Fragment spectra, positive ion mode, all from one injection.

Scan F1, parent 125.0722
above 15% of base peak:
42.0342 [C2H4N+]	43.0350	55.0540 [C4H7+]	66.0340 [C4H4N+]	69.0448 [C3H5N2+]	83.0581	84.0442 [C4H6NO+]	84.0615	108.0816
below 15%:
43.0175 [C2H3O+]	79.0519	84.0890	110.0858
Annotation: Ion formula C6H9N2O+; adduct and structure open. (p = 0.91).

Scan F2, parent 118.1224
above 15% of base peak:
44.0500 [C2H6N+]	45.0337 [C2H5O+]	58.0652 [C3H8N+]	59.0733	72.0811 [C4H10N+]	74.0965 [C4H12N+]	100.1117 [C6H14N+]	118.1236 [precursor]
below 15%:
46.0646 [C2H8N+]	103.0612
Annotation: C6H15NO, [M+H]+: N,N-Diethylethanolamine or an isomer (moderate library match). CCN(CC)CCO.

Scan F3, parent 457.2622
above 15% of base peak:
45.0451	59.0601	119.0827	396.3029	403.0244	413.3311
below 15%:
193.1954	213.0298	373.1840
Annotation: No annotation.

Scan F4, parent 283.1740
above 15% of base peak:
45.0341 [C2H5O+]	89.0595 [C4H9O2+ (*CCOCCO)]
below 15%:
42.0347	99.0427	177.0872	199.1241
Annotation: [M+H]+ of C12H26O7: Hexaethylene glycol, OCCOCCOCCOCCOCCOCCO. Likely class: Organooxygen compounds. (p = 0.96).
Candidates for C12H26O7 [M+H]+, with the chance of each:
0.96 Hexaethylene glycol, OCCOCCOCCOCCOCCOCCO
0.04 other

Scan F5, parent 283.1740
above 15% of base peak:
45.0341 [C2H5O+]	89.0595 [C4H9O2+ (*CCOCCO)]
below 15%:
73.0284 [C3H5O2+]	73.0663	90.0628	107.0861 [C8H11+]	113.0574	133.0860 [C6H13O3+ (*CCOCCOCCO)]	177.0874	238.1875
Annotation: [M+H]+ of C12H26O7: Hexaethylene glycol, OCCOCCOCCOCCOCCOCCO. Likely class: Organooxygen compounds. (p = 0.94).
Candidates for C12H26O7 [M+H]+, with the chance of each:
0.94 Hexaethylene glycol, OCCOCCOCCOCCOCCOCCO
0.06 other

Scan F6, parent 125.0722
above 15% of base peak:
42.0336 [C2H4N+]	43.0384	84.0452 [C4H6NO+]	84.0617	84.0816
below 15%:
81.0569	82.0520	108.0651
Annotation: Ion formula C6H9N2O+; adduct and structure open. (p = 0.91).

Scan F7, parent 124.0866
above 15% of base peak:
42.0346 [C2H4N+]	83.0605 [C4H7N2+]	124.0865 [precursor]
below 15%:
66.0342 [C4H4N+]	67.0296 [C3H3N2+]	80.0491 [C5H6N+]	81.0564	106.0649	107.0610 [C6H7N2+]	122.0218
Annotation: Ion formula C6H10N3+; adduct and structure open. (p = 1.00).

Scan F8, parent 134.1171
above 15% of base peak:
64.9268	86.0966 [C5H12N+]
below 15%:
45.0340 [C2H5O+]	58.0640 [C3H8N+]	72.0827	77.0390	79.0528	87.0864	107.0593	116.1048	134.1166 [precursor]
Annotation: Likely formula C6H15NO2 ([M+H]+, ion C6H16NO2+). (p = 0.90).

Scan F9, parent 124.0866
above 15% of base peak:
42.0340 [C2H4N+]	83.0605 [C4H7N2+]	124.0869 [precursor]
below 15%:
41.0394 [C3H5+]	66.0335 [C4H4N+]	106.0621	107.0602 [C6H7N2+]
Annotation: Ion formula C6H10N3+; adduct and structure open. (p = 0.98).

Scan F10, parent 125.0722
above 15% of base peak:
42.0347 [C2H4N+]	84.0448 [C4H6NO+]	84.0639	125.0709 [precursor]
below 15%:
43.0295	53.0366	66.0338 [C4H4N+]	67.0178 [C4H3O+]	70.0662	96.0660	108.0652
Annotation: Ion formula C6H9N2O+; adduct and structure open. (p = 0.91).

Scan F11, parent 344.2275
above 15% of base peak:
45.0341 [C2H5O+]	45.0444	89.0598 [C4H9O2+ (*CCOCCO)]	133.0853 [C6H13O3+ (*CCOCCOCCO)]
below 15%:
43.0196	72.0456	90.0910	115.0564	126.0223	138.0964	197.1068	220.1679	227.2063	327.2013 [C14H31O8+]
Annotation: [M+NH4]+ of C14H30O8: heptaethylene glycol, OCCOCCOCCOCCOCCOCCOCCO. (p = 0.96).
Candidates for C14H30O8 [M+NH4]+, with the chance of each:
0.96 heptaethylene glycol, OCCOCCOCCOCCOCCOCCOCCO
0.04 other

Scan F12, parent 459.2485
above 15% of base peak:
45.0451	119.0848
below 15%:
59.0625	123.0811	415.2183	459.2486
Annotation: Unknown.

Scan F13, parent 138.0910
above 15% of base peak:
110.0967 [C7H12N+]	121.0883 [C8H11N+•]	138.0908 [precursor]
below 15%:
41.0394 [C3H5+]	43.0181 [C2H3O+]	67.0543 [C5H7+]	77.0386 [C6H5+]	91.0536 [C7H7+]	93.0696 [C7H9+]	95.0590	95.0710	96.0831	97.0511	106.0630	110.0594	120.0796 [C8H10N+]	122.0931
Annotation: Likely formula C8H11NO ([M+H]+, ion C8H12NO+). (p = 0.72).
Candidates, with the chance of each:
0.25 2,4,6-Trimethylpyridine 1-oxide, Cc1cc(C)[n+]([O-])c(C)c1 as [M+H]+
0.13 1-hydroxy-2,4,5-trimethylpyridin-1-ium, Cc1cc(C)[n+](O)cc1C as [M]+
0.09 1-hydroxy-2,3,6-trimethylpyridin-1-ium, Cc1ccc(C)[n+](O)c1C as [M]+
0.07 1-hydroxy-2,3,4-trimethylpyridin-1-ium, Cc1cc[n+](O)c(C)c1C as [M]+
0.04 2,3,5-trimethyl-1-oxidopyridin-1-ium, Cc1cc(C)c(C)[n+]([O-])c1 as [M+H]+
0.42 other

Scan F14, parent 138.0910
above 15% of base peak:
121.0882 [C8H11N+•]	138.0907 [precursor]
below 15%:
41.0384 [C3H5+]	42.0332 [C2H4N+]	43.0191	67.0534 [C5H7+]	69.0696 [C5H9+]	77.0386 [C6H5+]	79.0537	80.0619	81.0564	85.0264	94.0649 [C6H8N+]	95.0723	96.0802 [C6H10N+]	110.0955 [C7H12N+]	119.0841	136.0729
Annotation: Ion formula C8H12NO+; adduct and structure open. (p = 0.99).
Candidates, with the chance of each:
0.17 2,4,6-Trimethylpyridine 1-oxide, Cc1cc(C)[n+]([O-])c(C)c1 as [M+H]+
0.09 1-hydroxy-3,4,5-trimethylpyridin-1-ium, Cc1c[n+](O)cc(C)c1C as [M]+
0.09 1-hydroxy-2,3,4-trimethylpyridin-1-ium, Cc1cc[n+](O)c(C)c1C as [M]+
0.08 1-hydroxy-2,3,6-trimethylpyridin-1-ium, Cc1ccc(C)[n+](O)c1C as [M]+
0.04 2,4,5-trimethyl-1-oxidopyridin-1-ium, Cc1cc(C)[n+]([O-])cc1C as [M+H]+
0.53 other

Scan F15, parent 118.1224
above 15% of base peak:
44.0502 [C2H6N+]	45.0344 [C2H5O+]	58.0659 [C3H8N+]	59.0732	72.0811 [C4H10N+]	74.0960 [C4H12N+]	100.1120 [C6H14N+]	118.1216 [precursor]
below 15%:
46.0652 [C2H8N+]	77.0381	90.0909
Annotation: Level 3: C6H15NO | [M+H]+ | N,N-Diethylethanolamine or isomer | CCN(CC)CCO.

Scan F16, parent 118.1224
above 15% of base peak:
44.0500 [C2H6N+]	45.0340 [C2H5O+]	58.0658 [C3H8N+]	59.0732	72.0813 [C4H10N+]	100.1111 [C6H14N+]
below 15%:
46.0653 [C2H8N+]	74.0970 [C4H12N+]	88.0781	90.0899	118.1218 [precursor]
Annotation: [M+H]+ of N,N-Diethylethanolamine (C6H15NO); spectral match. CCN(CC)CCO. Belongs to Organonitrogen compounds.

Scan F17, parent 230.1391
above 15% of base peak:
82.0662	107.0591 [C6H7N2+]	124.0868 [C6H10N3+]	230.1380 [precursor]
below 15%:
41.0385 [C3H5+]	57.0705 [C4H9+]	148.0856 [C8H10N3+]	149.0833	189.1097
Annotation: Ion formula C12H16N5+; adduct and structure open. Likely class: Diazines. (p = 0.94).

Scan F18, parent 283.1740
above 15% of base peak:
45.0342 [C2H5O+]	89.0598 [C4H9O2+ (*CCOCCO)]
below 15%:
133.0860 [C6H13O3+ (*CCOCCOCCO)]	177.0876	177.1279	209.0771	266.1158
Annotation: [M+H]+ of C12H26O7: Hexaethylene glycol, OCCOCCOCCOCCOCCOCCO. Likely class: Organooxygen compounds. (p = 0.96).
Candidates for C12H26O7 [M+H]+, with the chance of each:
0.96 Hexaethylene glycol, OCCOCCOCCOCCOCCOCCO
0.04 other

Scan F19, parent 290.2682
above 15% of base peak:
56.0487 [C3H6N+]	57.0708 [C4H9+]	71.0863 [C5H11+]	74.0602 [C3H8NO+]	88.0747 [C4H10NO+]	125.0575	216.9826	242.2462 [C15H32NO+]	272.2571 [C16H34NO2+]	290.2673 [precursor]
below 15%:
43.0531 [C3H7+]	59.0478	60.0430	61.0528	122.0812 [C4H12NO3+]	173.9598	202.1581	212.1181	228.2263	243.2361	246.2381	246.9985
Annotation: Ion formula C16H36NO3+; adduct and structure open. Likely class: Organonitrogen compounds. (p = 0.99).
Candidates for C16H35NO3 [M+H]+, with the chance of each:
0.52 N,N-bis(2-hydroxyethyl)dodecan-1-amine oxide, CCCCCCCCCCCC[N+]([O-])(CCO)CCO
0.48 other

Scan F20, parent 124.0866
above 15% of base peak:
42.0343 [C2H4N+]	66.0340 [C4H4N+]	83.0608 [C4H7N2+]	124.0870 [precursor]
below 15%:
106.0646	107.0656
Annotation: Ion formula C6H10N3+; adduct and structure open. (p = 0.98).

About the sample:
Organism: Homo sapiens
Acquired on: 6545 Q-TOF LC/MS
Study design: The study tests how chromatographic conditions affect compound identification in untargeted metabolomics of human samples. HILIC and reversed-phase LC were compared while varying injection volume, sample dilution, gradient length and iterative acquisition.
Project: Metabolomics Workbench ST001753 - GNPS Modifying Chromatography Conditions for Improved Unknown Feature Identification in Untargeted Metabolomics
